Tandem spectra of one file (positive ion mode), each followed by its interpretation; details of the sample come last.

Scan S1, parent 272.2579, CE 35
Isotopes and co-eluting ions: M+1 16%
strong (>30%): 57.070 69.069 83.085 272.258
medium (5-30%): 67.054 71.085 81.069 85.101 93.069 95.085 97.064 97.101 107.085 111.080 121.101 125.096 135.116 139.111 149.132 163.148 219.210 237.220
Fragments: 219.210 C16H27+, 97.101 C7H13+, 83.085 C6H11+, 71.085 C5H11+, 69.069 C5H9+, 57.070 C4H9+. The ion is C16H34NO2+. Likely class: Fatty Acyls. RT = 2.7 min

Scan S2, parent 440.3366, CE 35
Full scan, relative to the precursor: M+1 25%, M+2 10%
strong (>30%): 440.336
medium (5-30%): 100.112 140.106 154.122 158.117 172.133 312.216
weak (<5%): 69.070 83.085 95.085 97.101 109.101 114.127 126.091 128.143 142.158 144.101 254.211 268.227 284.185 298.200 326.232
Main product ions: 312.216 C17H30NO4+, 172.133 C9H18NO2+, 158.117 C8H16NO2+, 154.122 C9H16NO+, 140.106 C8H14NO+, 100.112 C6H14N+. The ion is C25H46NO5+. RT = 2.7 min

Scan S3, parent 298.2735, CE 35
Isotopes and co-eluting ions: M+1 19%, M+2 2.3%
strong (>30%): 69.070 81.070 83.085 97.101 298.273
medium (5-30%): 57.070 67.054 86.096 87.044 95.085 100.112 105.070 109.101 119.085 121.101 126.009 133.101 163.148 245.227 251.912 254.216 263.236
Fragments: 97.101 C7H13+, 69.070 C5H9+. The ion is C18H36NO2+. RT = 2.7 min

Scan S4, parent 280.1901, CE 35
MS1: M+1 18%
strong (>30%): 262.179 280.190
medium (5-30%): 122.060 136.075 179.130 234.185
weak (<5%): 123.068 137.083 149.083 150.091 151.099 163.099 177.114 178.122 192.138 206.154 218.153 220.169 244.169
Assigned ions: 262.179 C16H24NO2+, 234.185 C15H24NO+, 122.060 C7H8NO+. Ion C16H26NO3+, likely [M+H]+ of C16H25NO3; structure open. RT = 2.7 min

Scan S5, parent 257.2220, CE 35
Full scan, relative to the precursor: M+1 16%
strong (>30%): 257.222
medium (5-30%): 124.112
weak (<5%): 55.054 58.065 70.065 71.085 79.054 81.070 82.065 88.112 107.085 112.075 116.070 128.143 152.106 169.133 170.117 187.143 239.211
Assigned ions: 170.117 C9H16NO2+, 124.112 C8H14N+, 71.085 C5H11+. Ion C14H29N2O2+, likely [M+H]+ of C14H28N2O2; structure open. RT = 2.7 min

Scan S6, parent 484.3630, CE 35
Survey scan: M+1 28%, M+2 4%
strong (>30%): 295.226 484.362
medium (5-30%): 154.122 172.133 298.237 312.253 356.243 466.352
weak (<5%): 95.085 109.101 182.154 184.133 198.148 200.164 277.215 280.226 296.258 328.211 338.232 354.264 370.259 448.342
Formula only (level 4): C27H49NO6, [M+H]+. RT = 2.7 min

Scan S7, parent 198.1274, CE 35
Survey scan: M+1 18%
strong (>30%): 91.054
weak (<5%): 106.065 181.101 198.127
The ion is C14H16N+. Likely class: Benzene and substituted derivatives. RT = 2.8 min

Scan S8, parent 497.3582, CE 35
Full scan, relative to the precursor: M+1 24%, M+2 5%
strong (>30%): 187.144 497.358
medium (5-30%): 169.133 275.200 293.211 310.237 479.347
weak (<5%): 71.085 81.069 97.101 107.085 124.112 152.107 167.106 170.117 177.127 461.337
Fragments: 479.347 C27H47N2O5+, 310.237 C18H32NO3+, 187.144 C9H19N2O2+. Best ion formula, uncertain: C27H49N2O6+. RT = 2.8 min

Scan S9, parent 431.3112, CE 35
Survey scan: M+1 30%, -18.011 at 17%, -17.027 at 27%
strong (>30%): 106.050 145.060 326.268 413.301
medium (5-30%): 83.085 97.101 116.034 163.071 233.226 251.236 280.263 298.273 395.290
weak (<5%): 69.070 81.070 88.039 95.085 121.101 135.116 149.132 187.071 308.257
Assigned ions: 326.268 C19H36NO3+, 145.060 C5H9N2O3+, 106.050 C3H8NO3+. Ion C22H43N2O6+, likely [M+H]+ of C22H42N2O6; structure open. Likely class: Carboxylic acids and derivatives. RT = 2.8 min.
Candidates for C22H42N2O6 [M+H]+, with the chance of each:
  N-3-hydroxy-13-methyl-hexadecanoyl glycyl-serine, CC(C)CCCCCCCCCCCC(O)CC(=O)NCC(=O)NC(CO)C(=O)O: 0.30
  CCCCCCCCCCCCCCC(O)CC(=O)NCC(=O)NC(CO)C(=O)O (in silico): 0.03
  CCCC(C)CCCCCCCCCC(O)CC(=O)NCC(=O)NC(CO)C(=O)O: 0.03
  none of these: 0.64

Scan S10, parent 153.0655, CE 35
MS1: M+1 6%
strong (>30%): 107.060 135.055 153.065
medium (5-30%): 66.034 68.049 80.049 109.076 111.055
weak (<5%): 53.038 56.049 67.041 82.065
Ion C7H9N2O2+, likely [M+H]+ of C7H8N2O2; structure open. Likely class: Azoles. RT = 2.8 min.
Candidates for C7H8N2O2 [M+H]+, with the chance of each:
  3-(1-methylimidazol-4-yl)prop-2-enoic acid, Cn1cnc(C=CC(=O)O)c1: 0.12
  3-(2-methyl-1H-imidazol-5-yl)prop-2-enoic acid, Cc1ncc(C=CC(=O)O)[nH]1: 0.05
  none of these: 0.83

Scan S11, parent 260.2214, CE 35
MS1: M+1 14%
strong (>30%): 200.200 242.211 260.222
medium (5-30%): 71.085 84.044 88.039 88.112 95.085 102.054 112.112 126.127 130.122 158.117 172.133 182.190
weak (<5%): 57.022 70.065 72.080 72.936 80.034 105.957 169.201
Peaks explained: 242.211 C14H28NO2+, 200.200 C12H26NO+, 182.190 C12H24N+. Ion C14H30NO3+, likely [M+H]+ of C14H29NO3; structure open. RT = 2.8 min

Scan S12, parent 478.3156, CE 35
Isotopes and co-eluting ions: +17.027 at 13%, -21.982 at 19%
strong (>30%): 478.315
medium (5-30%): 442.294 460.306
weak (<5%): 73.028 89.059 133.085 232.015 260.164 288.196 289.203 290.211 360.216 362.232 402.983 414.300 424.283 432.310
The ion is C27H44NO6+. RT = 2.8 min

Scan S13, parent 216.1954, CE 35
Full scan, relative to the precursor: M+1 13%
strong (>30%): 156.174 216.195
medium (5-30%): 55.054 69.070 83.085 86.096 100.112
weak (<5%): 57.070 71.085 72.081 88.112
The ion is C12H26NO2+. Likely class: Carboxylic acids and derivatives. RT = 2.8 min

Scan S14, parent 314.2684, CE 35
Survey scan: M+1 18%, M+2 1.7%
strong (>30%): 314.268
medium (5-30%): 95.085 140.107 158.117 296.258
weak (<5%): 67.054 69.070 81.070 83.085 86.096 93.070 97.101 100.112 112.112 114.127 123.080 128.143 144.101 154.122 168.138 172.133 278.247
Peaks explained: 296.258 C18H34NO2+, 158.117 C8H16NO2+, 140.107 C8H14NO+, 95.085 C7H11+, 81.070 C6H9+, 67.054 C5H7+. The ion is C18H36NO3+. RT = 2.8 min

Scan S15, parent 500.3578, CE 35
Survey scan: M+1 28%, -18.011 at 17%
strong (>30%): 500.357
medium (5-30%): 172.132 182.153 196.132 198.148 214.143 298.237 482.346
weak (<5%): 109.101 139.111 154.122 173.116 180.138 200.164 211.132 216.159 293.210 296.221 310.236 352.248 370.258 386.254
Best ion formula, uncertain: C27H50NO7+. RT = 2.8 min

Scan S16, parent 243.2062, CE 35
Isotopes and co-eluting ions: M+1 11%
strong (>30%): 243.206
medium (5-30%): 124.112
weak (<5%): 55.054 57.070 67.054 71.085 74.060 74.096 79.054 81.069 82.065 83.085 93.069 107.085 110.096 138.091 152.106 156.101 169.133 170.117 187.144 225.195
Assigned ions: 170.117 C9H16NO2+, 124.112 C8H14N+. Ion C13H27N2O2+, likely [M+H]+ of C13H26N2O2; structure open. RT = 2.9 min

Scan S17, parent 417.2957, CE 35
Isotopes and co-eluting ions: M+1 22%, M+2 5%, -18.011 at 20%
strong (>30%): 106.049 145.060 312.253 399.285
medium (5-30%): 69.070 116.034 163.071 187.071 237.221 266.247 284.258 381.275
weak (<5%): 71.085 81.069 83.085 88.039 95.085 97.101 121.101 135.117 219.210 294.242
Fragments: 312.253 C18H34NO3+, 145.060 C5H9N2O3+, 106.049 C3H8NO3+. Ion C21H41N2O6+, likely [M+H]+ of C21H40N2O6; structure open. Likely class: Carboxylic acids and derivatives. RT = 2.9 min.
Candidates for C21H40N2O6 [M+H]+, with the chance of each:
  CCCCCCCCCCCCCC(O)CC(=O)NCC(=O)NC(CO)C(=O)O (in silico): 0.15
  CC(C)CCCCCCCCCCC(O)CC(=O)NCC(=O)NC(CO)C(=O)O (in silico): 0.06
  none of these: 0.79

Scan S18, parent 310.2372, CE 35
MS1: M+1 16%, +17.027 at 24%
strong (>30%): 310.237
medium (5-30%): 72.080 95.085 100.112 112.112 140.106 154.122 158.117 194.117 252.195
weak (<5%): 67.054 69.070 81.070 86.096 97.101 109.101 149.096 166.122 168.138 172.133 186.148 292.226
Best ion formula, uncertain: C18H32NO3+. RT = 2.9 min

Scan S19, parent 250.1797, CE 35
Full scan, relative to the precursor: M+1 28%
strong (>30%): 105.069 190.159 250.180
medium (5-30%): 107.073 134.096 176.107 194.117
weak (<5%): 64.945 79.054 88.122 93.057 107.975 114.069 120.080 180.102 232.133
Ion C15H24NO2+, likely [M+H]+ of C15H23NO2; structure open. RT = 2.9 min.
Candidates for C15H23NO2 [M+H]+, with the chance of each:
  methyl 4-methyl-2-(2-phenylethylamino)pentanoate, COC(=O)C(CC(C)C)NCCc1ccccc1: 0.18
  none of these: 0.82

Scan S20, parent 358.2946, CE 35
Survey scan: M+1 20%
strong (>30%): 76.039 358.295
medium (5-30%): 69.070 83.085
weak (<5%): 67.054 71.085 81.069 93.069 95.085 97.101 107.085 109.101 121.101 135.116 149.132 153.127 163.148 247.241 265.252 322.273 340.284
Peaks explained: 95.085 C7H11+, 83.085 C6H11+, 76.039 C2H6NO2+, 71.085 C5H11+, 69.070 C5H9+. The ion is C20H40NO4+. Likely class: Carboxylic acids and derivatives. RT = 2.9 min

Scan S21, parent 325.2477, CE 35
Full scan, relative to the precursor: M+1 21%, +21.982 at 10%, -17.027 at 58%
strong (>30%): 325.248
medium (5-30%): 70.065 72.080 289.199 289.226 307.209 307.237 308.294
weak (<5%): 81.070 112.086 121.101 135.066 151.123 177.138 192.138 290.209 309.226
Main product ions: 307.237 C18H31N2O2+, 289.226 C18H29N2O+. The ion is C18H33N2O3+. RT = 2.9 min

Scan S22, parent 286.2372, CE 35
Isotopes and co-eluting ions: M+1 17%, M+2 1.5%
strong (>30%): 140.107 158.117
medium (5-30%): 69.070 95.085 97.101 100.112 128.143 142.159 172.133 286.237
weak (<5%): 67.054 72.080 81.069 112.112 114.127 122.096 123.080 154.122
Ion C16H32NO3+, likely [M+H]+ of C16H31NO3; structure open. RT = 2.9 min

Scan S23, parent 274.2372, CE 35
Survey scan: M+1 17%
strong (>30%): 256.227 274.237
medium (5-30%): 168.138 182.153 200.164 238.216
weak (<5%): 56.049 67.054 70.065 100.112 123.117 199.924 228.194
Assigned ions: 256.227 C15H30NO2+, 238.216 C15H28NO+, 200.164 C11H22NO2+. Ion C15H32NO3+, likely [M+H]+ of C15H31NO3; structure open. RT = 2.9 min

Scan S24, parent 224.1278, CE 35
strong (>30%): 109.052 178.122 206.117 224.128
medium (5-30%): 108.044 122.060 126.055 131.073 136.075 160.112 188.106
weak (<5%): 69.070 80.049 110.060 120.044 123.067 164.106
The ion is C12H18NO3+. RT = 3.0 min

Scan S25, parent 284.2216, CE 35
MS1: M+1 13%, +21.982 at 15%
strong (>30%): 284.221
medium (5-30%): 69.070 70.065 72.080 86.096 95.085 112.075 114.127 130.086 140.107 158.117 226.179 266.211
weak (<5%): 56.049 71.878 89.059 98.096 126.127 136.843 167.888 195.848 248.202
The ion is C16H30NO3+. RT = 3.0 min

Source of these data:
Source: Homo sapiens
Instrument: Obitrap ID-X Tribrid
Run details: decomposition stage: Skeletonised; clinical group: deceased body donor; material: tibial bone; time: 872 days post-mortem; method: HILIC, positive ESI, metabolomics
Data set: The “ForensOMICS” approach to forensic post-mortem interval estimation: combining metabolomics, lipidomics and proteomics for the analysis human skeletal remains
